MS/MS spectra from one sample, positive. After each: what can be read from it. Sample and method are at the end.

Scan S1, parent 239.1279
95.0492 21 C6H7O+
105.0335 100 C7H5O+
113.0597 24 C6H9O2+
117.0910 3
119.0856 3
121.1012 6
163.0754 95 C10H11O2+ (C3H8O2 lost)
221.1536 3
ID: Ion C13H19O4+, likely [M+H]+ of C13H18O4; structure open. Likely class: Benzene and substituted derivatives. (p = 0.99). RT 470 s.

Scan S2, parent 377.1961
79.0544 8 C6H7+
81.0701 12 C6H9+
83.0494 7 C5H7O+
85.0649 100 C5H9O+
91.0543 6 C7H7+
93.0698 8 C7H9+
95.0491 5 C6H7O+
95.0854 11 C7H11+
97.0649 6 C6H9O+
97.1011 6 C7H13+
99.0442 9 C5H7O2+
105.0336 13 C7H5O+
105.0701 9 C8H9+
107.0855 31 C8H11+
109.0649 22 C7H9O+
109.1013 5 C8H13+
119.0855 6 C9H11+
121.1013 16
123.0804 25
125.0962 15 C8H13O+
131.0856 12 C10H11+
133.1012 6 C10H13+
135.0802 6 C9H11O+
149.0599 57 C9H9O2+
149.0962 28 C10H13O+
151.0753 6 C9H11O2+
167.1068 62 C10H15O2+
377.1942 34 precursor
ID: The ion is C21H29O6+. (p = 0.97). RT 472 s.

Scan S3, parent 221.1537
93.0699 6 C7H9+
95.0492 100 C6H7O+
95.0854 5 C7H11+
105.0335 5 C7H5O+
105.0700 10 C8H9+
107.0855 7 C8H11+
109.0649 12 C7H9O+
117.0699 5 C9H9+
119.0856 15 C9H11+
121.1012 19
123.0804 16
133.1012 10 C10H13+ (C4H8O2 lost)
145.1012 9 C11H13+ (C3H8O2 lost)
147.0805 10 C10H11O+ (C4H10O lost)
147.1169 5 C11H15+ (C3H6O2 lost)
157.1014 6 C12H13+ (C2H8O2 lost)
159.1170 10 C12H15+ (C2H6O2 lost)
161.0963 9 C11H13O+ (C3H8O lost)
161.1326 18 C12H17+ (C2H4O2 lost)
163.0755 5 C10H11O2+ (C4H10 lost)
163.1119 9 C11H15O+ (C3H6O lost)
175.1119 14 C12H15O+ (C2H6O lost)
175.1480 7 C13H19+ (CH2O2 lost)
179.1430 6 C12H19O+ (C2H2O lost)
185.1328 7 C14H17+ (2 H2O lost)
203.1080 7
203.1432 23 C14H19O+ (H2O lost)
221.1537 44 precursor
ID: The ion is C14H21O2+. (p = 1.00). RT 472 s.

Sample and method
Source given for the study: environmental samples
Instrument: Q Exactive
Preparation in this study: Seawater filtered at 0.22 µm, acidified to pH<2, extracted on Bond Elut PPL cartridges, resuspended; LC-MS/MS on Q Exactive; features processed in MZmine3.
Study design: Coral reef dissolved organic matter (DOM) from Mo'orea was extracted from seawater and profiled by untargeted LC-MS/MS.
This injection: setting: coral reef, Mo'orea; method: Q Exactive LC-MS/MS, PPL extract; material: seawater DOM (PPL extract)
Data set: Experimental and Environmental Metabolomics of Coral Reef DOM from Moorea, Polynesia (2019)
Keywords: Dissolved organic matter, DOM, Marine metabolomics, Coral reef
